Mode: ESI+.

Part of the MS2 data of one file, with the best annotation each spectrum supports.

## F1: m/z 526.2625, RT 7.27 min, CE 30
{"mz_values": [70.066, 86.097, 110.071, 156.077, 187.071, 209.103, 227.114, 244.165, 245.169, 341.218, 342.221, 437.214, 508.251, 526.262], "intensity_values": [17, 29, 100, 5, 6, 11, 38, 11, 7, 11, 21, 5, 11, 44], "assignment": ["C4H8N+", "C5H12N+", "C5H8N3+", "C6H10N3O2+", "C7H11N2O4+", "", "", "C11H22N3O3+", "", "", "", "C19H29N6O6+", "C22H34N7O7+", "precursor"]}
Annotation: Likely formula C22H35N7O8 ([M+H]+, ion C22H36N7O8+). Likely class: Polypeptides. (p = 0.92).
Ranked candidates for C22H35N7O8 [M+H]+: 0.10 CCC(C)C(NC(=O)CNC(=O)C(N)CCC(=O)O)C(=O)NC(Cc1cnc[nH]1)C(=O)NC(C)C(=O)O (in silico) | 0.05 CC(C)CC(NC(=O)CNC(=O)C(N)CCC(=O)O)C(=O)NC(Cc1cnc[nH]1)C(=O)NC(C)C(=O)O | 0.85 something else

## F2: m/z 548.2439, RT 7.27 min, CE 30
{"mz_values": [70.066, 178.059, 211.105, 227.063, 302.158, 322.137, 330.153, 340.147, 348.164, 419.200, 431.201, 459.196, 477.206, 548.244], "intensity_values": [4, 5, 7, 8, 7, 4, 5, 12, 6, 11, 9, 7, 8, 100], "assignment": ["C4H8N+", "C6H9N3NaO2+", "C8H16N2NaO3+", "C7H12N2NaO5+", "", "C13H21N3NaO5+", "", "", "", "C16H29N5O8+•", "C18H28N6NaO5+", "C19H28N6NaO6+", "C19H30N6NaO7+", "precursor"]}
Annotation: Likely formula C22H35N7O8 ([M+Na]+, ion C22H35N7NaO8+). Likely class: Polypeptides. (p = 0.97)

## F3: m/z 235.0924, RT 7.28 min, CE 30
{"mz_values": [56.050, 74.061, 84.045, 88.040, 134.045, 217.082, 235.092], "intensity_values": [9, 100, 5, 2, 11, 6, 8], "assignment": ["C3H6N+", "C3H8NO+", "C4H6NO+", "", "C4H8NO4+", "C8H13N2O5+", "precursor"]}
Annotation: Likely formula C8H14N2O6 ([M+H]+, ion C8H15N2O6+). Likely class: Carboxylic acids and derivatives. (p = 0.99).
Ranked candidates for C8H14N2O6 [M+H]+: 0.43 Thr-Asp, CC(O)C(N)C(=O)NC(CC(=O)O)C(=O)O | 0.57 something else

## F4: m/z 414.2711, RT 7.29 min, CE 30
{"mz_values": [70.066, 84.045, 84.081, 86.097, 127.087, 129.066, 129.102, 147.113, 155.081, 158.092, 175.119, 244.165, 301.187, 414.271], "intensity_values": [45, 14, 13, 9, 12, 9, 12, 12, 8, 8, 10, 28, 17, 100], "assignment": ["C4H8N+", "C4H6NO+", "C5H10N+", "C5H12N+", "C6H11N2O+", "C5H9N2O2+", "C6H13N2O+", "C6H15N2O2+", "C7H11N2O2+", "C6H12N3O2+", "C6H15N4O2+", "C11H22N3O3+", "C13H25N4O4+", "precursor"]}
Annotation: Likely formula C19H35N5O5 ([M+H]+, ion C19H36N5O5+). Likely class: Polypeptides. (p = 0.96)

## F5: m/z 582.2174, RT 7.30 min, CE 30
{"mz_values": [70.066, 129.102, 167.081, 195.076, 199.107, 210.123, 227.102, 229.118, 324.118, 344.181, 367.161, 441.197, 484.239, 582.216], "intensity_values": [47, 6, 99, 54, 10, 9, 10, 4, 11, 22, 7, 6, 100, 16], "assignment": ["C4H8N+", "C6H13N2O+", "C8H11N2O2+", "C9H11N2O3+", "C9H15N2O3+", "C10H16N3O2+", "C10H15N2O4+", "C10H17N2O4+", "", "C15H26N3O6+", "", "", "C21H34N5O8+", "precursor"]}
Annotation: Likely formula C21H36N5O12P ([M+H]+, ion C21H37N5O12P+). (p = 0.92)

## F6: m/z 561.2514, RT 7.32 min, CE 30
{"mz_values": [70.066, 102.055, 131.081, 141.066, 153.066, 159.076, 170.045, 187.071, 198.087, 199.107, 217.118, 274.103, 345.140, 561.250], "intensity_values": [69, 7, 4, 10, 4, 5, 3, 8, 12, 4, 100, 3, 9, 35], "assignment": ["C4H8N+", "C4H8NO2+", "C5H11N2O2+", "C6H9N2O2+", "", "C6H11N2O3+", "", "C7H11N2O4+", "C8H12N3O3+", "", "C9H17N2O4+", "", "", "precursor"]}
Annotation: Likely formula C22H36N6O11 ([M+H]+, ion C22H37N6O11+). Likely class: Polypeptides. (p = 0.98)

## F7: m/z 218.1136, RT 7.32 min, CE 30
{"mz_values": [84.045, 89.071, 101.071, 130.050, 147.076, 166.050, 183.076, 184.060, 200.103, 201.087, 218.113], "intensity_values": [19, 19, 6, 77, 100, 4, 5, 23, 2, 22, 13], "assignment": ["C4H6NO+", "C3H9N2O+", "C4H9N2O+", "C5H8NO3+ (piece *C(CCC(N)=O)C(=O)O)", "C5H11N2O3+", "", "C8H11N2O3+", "", "", "C8H13N2O4+", "precursor"]}
Annotation: [M+H]+ of Alanyl-l-glutamine (C8H15N3O4); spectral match. CC(N)C(=O)NC(CCC(N)=O)C(=O)O Isomers are not excluded. Belongs to Carboxylic acids and derivatives.

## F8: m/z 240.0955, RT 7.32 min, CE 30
{"mz_values": [60.023, 112.037, 123.053, 151.048, 152.032, 169.058, 179.042, 180.026, 206.042, 222.085, 223.068, 240.095], "intensity_values": [1, 1, 5, 14, 11, 31, 1, 8, 8, 2, 7, 100], "assignment": ["", "", "C4H8N2NaO+", "C5H8N2NaO2+", "C5H7NNaO3+", "C5H10N2NaO3+", "", "C6H7NNaO4+", "", "C8H13N3NaO3+", "C8H12N2NaO4+", "precursor"]}
Annotation: [M+Na]+ of C8H15N3O4: Alanyl-l-glutamine, CC(N)C(=O)NC(CCC(N)=O)C(=O)O, or an isomer much like it. Likely class: Carboxylic acids and derivatives. (p = 0.97).
Ranked candidates for C8H15N3O4 [M+Na]+: 0.97 Alanyl-l-glutamine, CC(N)C(=O)NC(CCC(N)=O)C(=O)O | 0.03 something else

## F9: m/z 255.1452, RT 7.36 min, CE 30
{"mz_values": [83.061, 110.072, 138.066, 156.077, 164.118, 209.140, 237.134, 255.145], "intensity_values": [3, 100, 6, 7, 4, 12, 8, 24], "assignment": ["C4H7N2+", "C5H8N3+", "C6H8N3O+", "C6H10N3O2+", "C9H14N3+", "C10H17N4O+", "C11H17N4O2+", "precursor"]}
Annotation: Level 3: C11H18N4O3 | [M+H]+ | histidyl-dl-valine or isomer | CC(C)C(NC(=O)C(N)Cc1cnc[nH]1)C(=O)O. Class: Carboxylic acids and derivatives.

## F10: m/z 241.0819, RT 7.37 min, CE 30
{"mz_values": [84.045, 102.055, 130.050, 167.081, 178.097, 195.076, 241.081], "intensity_values": [100, 4, 39, 3, 2, 3, 20], "assignment": ["C4H6NO+", "C4H8NO2+", "C5H8NO3+", "", "", "", "precursor"]}
Annotation: Ion formula C10H13N2O5+; adduct and structure open. Likely class: Carboxylic acids and derivatives. (p = 0.99)

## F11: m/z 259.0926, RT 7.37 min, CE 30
{"mz_values": [84.045, 102.055, 130.050, 148.060, 167.081, 195.076, 213.087, 241.082, 259.092], "intensity_values": [100, 10, 37, 20, 4, 6, 5, 20, 8], "assignment": ["C4H6NO+", "C4H8NO2+", "C5H8NO3+", "C5H10NO4+", "", "C9H11N2O3+", "C9H13N2O4+", "C10H13N2O5+", "precursor"]}
Annotation: Ion formula C10H15N2O6+; adduct and structure open. Likely class: Carboxylic acids and derivatives. (p = 1.00)

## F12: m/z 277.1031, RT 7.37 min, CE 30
{"mz_values": [84.045, 102.055, 129.066, 130.050, 148.060, 167.082, 195.076, 213.087, 241.082, 259.092], "intensity_values": [100, 19, 2, 39, 25, 4, 7, 7, 41, 47], "assignment": ["C4H6NO+", "C4H8NO2+", "", "C5H8NO3+", "C5H10NO4+", "", "C9H11N2O3+", "C9H13N2O4+", "C10H13N2O5+", "C10H15N2O6+"]}
Annotation: Likely formula C10H16N2O7 ([M+H]+, ion C10H17N2O7+). Likely class: Carboxylic acids and derivatives. (p = 0.94).
Ranked candidates for C10H16N2O7 [M+H]+: 0.19 Glu-glu, NC(CCC(=O)O)C(=O)NC(CCC(=O)O)C(=O)O | 0.04 .gamma.-Glutamyl-L-glutamic Acid, NC(CCC(=O)NC(CCC(=O)O)C(=O)O)C(=O)O | 0.77 something else

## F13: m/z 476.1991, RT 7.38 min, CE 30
{"mz_values": [72.081, 84.045, 102.055, 127.087, 133.061, 142.086, 187.108, 209.056, 215.103, 227.066, 244.093, 262.103, 344.145, 476.199], "intensity_values": [28, 24, 14, 12, 20, 12, 100, 8, 45, 27, 48, 42, 33, 13], "assignment": ["C4H10N+", "C4H6NO+", "C4H8NO2+", "C6H11N2O+", "C4H9N2O3+", "C7H12NO2+", "C8H15N2O3+", "C9H9N2O4+", "C9H15N2O4+", "C9H11N2O5+", "C9H14N3O5+", "C9H16N3O6+", "C14H22N3O7+", "precursor"]}
Annotation: Likely formula C18H29N5O10 ([M+H]+, ion C18H30N5O10+). Likely class: Polypeptides. (p = 0.97).
Ranked candidates for C18H29N5O10 [M+H]+: 0.20 CC(C)C(NC(=O)C(N)CC(=O)O)C(=O)NC(CCC(=O)O)C(=O)NC(CC(N)=O)C(=O)O (in silico) | 0.80 something else

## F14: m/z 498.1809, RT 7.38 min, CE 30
{"mz_values": [155.043, 180.026, 209.089, 223.105, 251.100, 269.111, 294.142, 338.132, 366.127, 383.153, 384.137, 409.169, 481.154, 498.180], "intensity_values": [8, 5, 3, 4, 3, 8, 10, 6, 17, 8, 11, 13, 16, 100], "assignment": ["C4H8N2NaO3+", "C6H7NNaO4+", "C8H14N2NaO3+", "", "C10H16N2NaO4+", "C10H18N2NaO5+", "", "", "", "C14H24N4NaO7+", "", "C16H26N4NaO7+", "C18H26N4NaO10+", "precursor"]}
Annotation: Likely formula C18H29N5O10 ([M+Na]+, ion C18H29N5NaO10+). This ion alone may not settle the call. (p = 0.92)

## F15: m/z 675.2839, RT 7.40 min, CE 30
{"mz_values": [70.066, 72.081, 148.060, 157.097, 181.061, 185.092, 199.071, 217.082, 227.066, 235.092, 245.077, 314.135, 332.145, 675.283], "intensity_values": [74, 16, 5, 13, 4, 19, 7, 6, 6, 18, 9, 4, 100, 19], "assignment": ["C4H8N+", "C4H10N+", "C5H10NO4+", "C7H13N2O2+", "", "C8H13N2O3+", "C8H11N2O4+", "C8H13N2O5+", "C9H11N2O5+", "C8H15N2O6+", "C9H13N2O6+", "", "C13H22N3O7+", "precursor"]}
Annotation: Likely formula C27H42N6O14 ([M+H]+, ion C27H43N6O14+). (p = 0.92).
Ranked candidates for C27H42N6O14 [M+H]+: 0.10 CC(C)C(NC(=O)C(CC(=O)O)NC(=O)C(N)CCC(=O)O)C(=O)N1CCCC1C(=O)NC(CO)C(=O)NC(CCC(=O)O)C(=O)O (in silico) | 0.90 something else

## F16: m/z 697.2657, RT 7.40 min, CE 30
{"mz_values": [70.066, 128.032, 219.110, 225.084, 237.121, 267.059, 306.142, 324.153, 354.127, 453.195, 550.213, 568.222, 679.253, 697.265], "intensity_values": [3, 4, 5, 3, 5, 4, 4, 17, 4, 19, 3, 10, 4, 100], "assignment": ["C4H8N+", "C3H7NNaO3+", "C10H16N2NaO2+", "C8H14N2NaO4+", "C10H18N2NaO3+", "C9H12N2NaO6+", "C13H21N3NaO4+", "", "", "", "", "C22H35N5NaO11+", "", "precursor"]}
Annotation: Likely formula C27H42N6O14 ([M+Na]+, ion C27H42N6NaO14+). (p = 0.93)

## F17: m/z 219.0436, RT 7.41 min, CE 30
{"mz_values": [84.045, 101.017, 114.055, 127.032, 146.027, 160.060, 173.038, 201.033, 219.043], "intensity_values": [1, 2, 8, 3, 19, 3, 58, 17, 100], "assignment": ["", "", "C5H8NO2+", "C5H7N2S+", "C5H8NO2S+", "C6H10NO4+", "C6H9N2O2S+", "C7H9N2O3S+", "precursor"]}
Annotation: Likely formula C7H10N2O4S ([M+H]+, ion C7H11N2O4S+). Likely class: Carboxylic acids and derivatives. (p = 0.96)

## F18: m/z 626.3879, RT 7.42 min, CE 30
{"mz_values": [70.066, 84.081, 86.097, 98.060, 126.055, 129.102, 147.113, 226.155, 244.165, 323.207, 341.218, 345.213, 442.266, 626.387], "intensity_values": [45, 9, 19, 6, 8, 23, 8, 17, 22, 10, 32, 6, 36, 100], "assignment": ["C4H8N+", "C5H10N+", "C5H12N+", "C5H8NO+", "C6H8NO2+", "C6H13N2O+", "C6H15N2O2+", "C11H20N3O2+", "C11H22N3O3+", "", "", "C15H29N4O5+", "C20H36N5O6+", "precursor"]}
Annotation: Likely formula C29H51N7O8 ([M+H]+, ion C29H52N7O8+). Likely class: Polypeptides. (p = 0.98)

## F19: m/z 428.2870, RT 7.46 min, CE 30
{"mz_values": [70.066, 84.081, 86.097, 129.102, 141.102, 147.113, 169.097, 187.108, 226.155, 242.186, 244.166, 260.197, 357.249, 428.287], "intensity_values": [78, 26, 11, 60, 12, 8, 8, 56, 15, 5, 15, 13, 5, 100], "assignment": ["C4H8N+", "C5H10N+", "C5H12N+", "C6H13N2O+", "C7H13N2O+", "C6H15N2O2+", "C8H13N2O2+", "C8H15N2O3+", "C11H20N3O2+", "C12H24N3O2+", "C11H22N3O3+", "C12H26N3O3+", "C17H33N4O4+", "precursor"]}
Annotation: Likely formula C20H37N5O5 ([M+H]+, ion C20H38N5O5+). Likely class: Polypeptides. (p = 0.93)

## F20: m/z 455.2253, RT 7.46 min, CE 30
{"mz_values": [70.066, 84.045, 86.097, 95.061, 110.072, 156.077, 169.061, 187.071, 251.150, 269.161, 326.182, 342.221, 437.214, 455.225], "intensity_values": [10, 3, 37, 3, 66, 100, 4, 6, 4, 4, 7, 4, 28, 75], "assignment": ["C4H8N+", "", "C5H12N+", "", "C5H8N3+", "C6H10N3O2+", "C7H9N2O3+", "C7H11N2O4+", "", "", "C14H24N5O4+", "", "C19H29N6O6+", "precursor"]}
Annotation: Likely formula C19H30N6O7 ([M+H]+, ion C19H31N6O7+). Likely class: Polypeptides. (p = 0.98).
Ranked candidates for C19H30N6O7 [M+H]+: 0.12 CCC(C)C(NC(=O)CNC(=O)C(N)CCC(=O)O)C(=O)NC(Cc1cnc[nH]1)C(=O)O (in silico) | 0.04 CC(C)CC(NC(=O)CNC(=O)C(N)CCC(=O)O)C(=O)NC(Cc1cnc[nH]1)C(=O)O (in silico) | 0.84 something else

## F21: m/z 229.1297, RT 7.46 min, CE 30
{"mz_values": [70.066, 72.081, 86.072, 114.066, 116.071, 138.103, 166.097, 184.108, 211.119, 212.103, 229.129], "intensity_values": [100, 2, 3, 49, 48, 2, 34, 10, 4, 10, 63], "assignment": ["C4H8N+", "", "C3H8N3+", "C4H8N3O+", "C5H10NO2+", "", "C8H12N3O+", "C8H14N3O2+", "C9H15N4O2+", "C9H14N3O3+", "precursor"]}
Annotation: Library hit: N(delta)-(5-Methyl-4-oxo-2-imidazolin-2-yl)ornithine; C9H16N4O3; [M+H]+; CC1N=C(NCCCC(N)C(=O)O)NC1=O. The spectrum does not separate it from Cc1[nH]c(NCCCC(N)C(=O)O)nc1O. Belongs to Organic acids and derivatives > Carboxylic acids and derivatives.

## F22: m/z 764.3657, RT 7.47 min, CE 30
{"mz_values": [70.066, 84.081, 129.102, 147.113, 167.082, 196.060, 213.087, 217.134, 226.155, 244.165, 259.075, 277.085, 700.366, 764.365], "intensity_values": [53, 9, 10, 9, 8, 20, 10, 30, 9, 43, 10, 16, 9, 100], "assignment": ["C4H8N+", "C5H10N+", "C6H13N2O+", "C6H15N2O2+", "C8H11N2O2+", "", "C9H13N2O4+", "C13H17N2O+", "C11H20N3O2+", "C11H22N3O3+", "", "C10H17N2O5S+", "C34H50N7O9+", "precursor"]}
Annotation: Likely formula C35H53N7O10S ([M+H]+, ion C35H54N7O10S+). Likely class: Polypeptides. (p = 0.94).
Ranked candidates for C35H53N7O10S [M+H]+: 0.10 CS(=O)CCC(NC(=O)C(N)CCC(=O)O)C(=O)N1CCCC1C(=O)NC(Cc1ccccc1)C(=O)N1CCCC1C(=O)NC(CCCCN)C(=O)O (in silico) | 0.90 something else

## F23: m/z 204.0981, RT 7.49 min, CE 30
{"mz_values": [70.066, 74.024, 87.056, 88.040, 116.034, 133.061, 141.066, 187.071, 204.098], "intensity_values": [2, 6, 20, 2, 5, 100, 4, 29, 4], "assignment": ["", "C2H4NO2+", "C3H7N2O+", "", "C4H6NO3+", "C4H9N2O3+", "C6H9N2O2+", "C7H11N2O4+", "precursor"]}
Annotation: Likely formula C7H13N3O4 ([M+H]+, ion C7H14N3O4+). Likely class: Carboxylic acids and derivatives. (p = 0.98).
Ranked candidates for C7H13N3O4 [M+H]+: 0.13 ala-asn, CC(N)C(=O)NC(CC(N)=O)C(=O)O | 0.87 something else

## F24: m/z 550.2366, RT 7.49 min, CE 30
{"mz_values": [72.081, 74.061, 106.050, 112.051, 171.076, 189.087, 201.123, 217.082, 229.118, 235.092, 316.150, 334.161, 445.193, 550.235], "intensity_values": [100, 14, 10, 40, 19, 18, 11, 70, 17, 16, 32, 11, 33, 26], "assignment": ["C4H10N+", "C3H8NO+", "C3H8NO3+", "C4H6N3O+", "C7H11N2O3+", "C7H13N2O4+", "C9H17N2O3+", "C8H13N2O5+", "C10H17N2O4+", "C8H15N2O6+", "C13H22N3O6+", "C13H24N3O7+", "C18H29N4O9+", "precursor"]}
Annotation: Likely formula C21H35N5O12 ([M+H]+, ion C21H36N5O12+). Likely class: Carboxylic acids and derivatives. (p = 0.97).
Ranked candidates for C21H35N5O12 [M+H]+: 0.11 CC(C)C(NC(=O)C(CC(=O)O)NC(=O)C(N)C(C)O)C(=O)NC(CCC(=O)O)C(=O)NC(CO)C(=O)O (in silico) | 0.89 something else

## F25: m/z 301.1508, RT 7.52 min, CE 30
{"mz_values": [84.045, 89.072, 101.071, 102.055, 130.050, 200.103, 201.087, 212.103, 213.087, 230.114, 267.098, 283.140, 284.124, 301.151], "intensity_values": [25, 5, 14, 4, 32, 4, 6, 30, 100, 16, 8, 5, 47, 33], "assignment": ["C4H6NO+", "C3H9N2O+", "C4H9N2O+", "C4H8NO2+", "C5H8NO3+", "C8H14N3O3+", "C8H13N2O4+", "C9H14N3O3+", "C9H13N2O4+", "C9H16N3O4+", "", "C12H19N4O4+", "C12H18N3O5+", "precursor"]}
Annotation: Ion formula C12H21N4O5+; adduct and structure open. (p = 0.98)

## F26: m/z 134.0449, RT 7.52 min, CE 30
{"mz_values": [70.029, 74.024, 88.040, 116.034, 134.045], "intensity_values": [4, 100, 59, 6, 3], "assignment": ["C3H4NO+", "C2H4NO2+", "C3H6NO2+", "C4H6NO3+", "precursor"]}
Annotation: Best structure, with high confidence: Aspartic acid, NC(CC(=O)O)C(=O)O (C4H7NO4, [M+H]+). Likely class: Carboxylic acids and derivatives. (p = 0.97).
Ranked candidates for C4H7NO4 [M+H]+: 0.97 Aspartic acid, NC(CC(=O)O)C(=O)O | 0.03 something else

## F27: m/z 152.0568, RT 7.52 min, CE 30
{"mz_values": [109.051, 110.035, 128.046, 135.030, 152.057], "intensity_values": [1, 3, 2, 8, 100], "assignment": ["C4H5N4+", "C4H4N3O+", "", "C5H3N4O+", "precursor"]}
Annotation: Ion formula C5H6N5O+; adduct and structure open. Likely class: Imidazopyrimidines. (p = 1.00)

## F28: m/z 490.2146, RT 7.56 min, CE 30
{"mz_values": [70.066, 74.061, 129.066, 141.102, 169.097, 171.076, 185.092, 189.087, 203.103, 217.082, 274.140, 288.119, 472.203, 490.214], "intensity_values": [67, 6, 3, 5, 6, 8, 3, 9, 100, 19, 11, 6, 3, 8], "assignment": ["C4H8N+", "C3H8NO+", "", "C7H13N2O+", "C8H13N2O2+", "C7H11N2O3+", "", "C7H13N2O4+", "C8H15N2O4+", "C8H13N2O5+", "C11H20N3O5+", "C11H18N3O6+", "", "precursor"]}
Annotation: Likely formula C19H31N5O10 ([M+H]+, ion C19H32N5O10+). Likely class: Polypeptides. (p = 1.00)

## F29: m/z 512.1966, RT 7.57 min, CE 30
{"mz_values": [56.910, 70.066, 128.032, 191.079, 209.089, 234.121, 239.063, 278.110, 296.121, 381.138, 425.163, 468.169, 494.184, 512.196], "intensity_values": [4, 2, 5, 4, 6, 4, 3, 4, 19, 4, 5, 6, 4, 100], "assignment": ["", "C4H8N+", "C3H7NNaO3+", "C8H12N2NaO2+", "C8H14N2NaO3+", "", "", "C8H16N5O6+", "", "C14H22N4NaO7+", "", "C17H27N5NaO9+", "", "precursor"]}
Annotation: Likely formula C19H31N5O10 ([M+Na]+, ion C19H31N5NaO10+). Likely class: Polypeptides. This ion alone may not settle the call. (p = 0.93)

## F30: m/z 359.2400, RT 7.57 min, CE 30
{"mz_values": [60.056, 70.066, 86.097, 112.087, 115.087, 116.071, 157.133, 158.092, 175.119, 185.128, 225.171, 271.176, 324.202, 359.240], "intensity_values": [6, 16, 26, 5, 3, 6, 21, 7, 29, 5, 4, 3, 3, 100], "assignment": ["", "C4H8N+", "C5H12N+", "C5H10N3+", "C5H11N2O+", "C5H10NO2+", "C8H17N2O+", "C6H12N3O2+", "C6H15N4O2+", "C9H17N2O2+", "", "C12H23N4O3+", "C15H26N5O3+", "precursor"]}
Annotation: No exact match. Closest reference: leucylleucylarginine, CC(C)CC(N)C(=O)NC(CC(C)C)C(=O)NC(CCCN=C(N)N)C(=O)O ([M+H]+ 401.2871), shifted by -42.0470 (-C3H6). Likely C15H30N6O4, observed as [M+H]+. The link is tentative.

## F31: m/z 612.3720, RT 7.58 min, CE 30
{"mz_values": [70.066, 84.081, 86.097, 126.055, 129.102, 130.086, 131.081, 147.113, 159.076, 195.113, 226.154, 244.165, 341.218, 612.371], "intensity_values": [61, 11, 52, 8, 14, 7, 5, 17, 6, 6, 13, 50, 81, 100], "assignment": ["C4H8N+", "C5H10N+", "C5H12N+", "C6H8NO2+", "C6H13N2O+", "C6H12NO2+", "C5H11N2O2+", "C6H15N2O2+", "C6H11N2O3+", "C10H15N2O2+", "C11H20N3O2+", "C11H22N3O3+", "", "precursor"]}
Annotation: Likely formula C28H49N7O8 ([M+H]+, ion C28H50N7O8+). Likely class: Polypeptides. (p = 0.96)

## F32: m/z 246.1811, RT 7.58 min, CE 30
{"mz_values": [72.081, 84.045, 84.081, 86.097, 103.123, 120.081, 129.102, 130.086, 144.065, 147.113, 183.149, 212.128, 228.170, 246.181], "intensity_values": [68, 14, 70, 100, 39, 6, 12, 47, 15, 74, 32, 6, 8, 63], "assignment": ["C4H10N+", "C4H6NO+", "C5H10N+", "C5H12N+", "C5H15N2+", "C8H10N+", "C6H13N2O+", "C6H12NO2+", "C6H10NO3+", "C6H15N2O2+", "C10H19N2O+", "", "C11H22N3O2+", "precursor"]}
Annotation: Ion formula C11H24N3O3+; adduct and structure open. Likely class: Carboxylic acids and derivatives. (p = 1.00)

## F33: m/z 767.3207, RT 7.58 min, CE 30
{"mz_values": [84.045, 120.081, 130.050, 147.076, 165.102, 189.087, 217.082, 241.081, 258.108, 259.108, 276.134, 492.194, 621.251, 767.319], "intensity_values": [22, 100, 16, 18, 27, 9, 10, 13, 14, 9, 17, 10, 14, 54], "assignment": ["C4H6NO+", "C8H10N+", "C5H8NO3+", "C5H11N2O3+", "C9H13N2O+", "C7H13N2O4+", "C8H13N2O5+", "C10H13N2O5+", "C10H16N3O5+", "C14H15N2O3+", "C14H18N3O3+", "C18H30N5O11+", "C27H37N6O11+", "precursor"]}
Annotation: Likely formula C32H46N8O14 ([M+H]+, ion C32H47N8O14+). Likely class: Polypeptides. (p = 0.97).
Ranked candidates for C32H46N8O14 [M+H]+: 0.49 NC(=O)CCC(NC(=O)C(CCC(=O)O)NC(=O)C(CCC(=O)O)NC(=O)C(CO)NC(=O)C(CCC(N)=O)NC(=O)C(N)Cc1ccccc1)C(=O)O | 0.51 something else
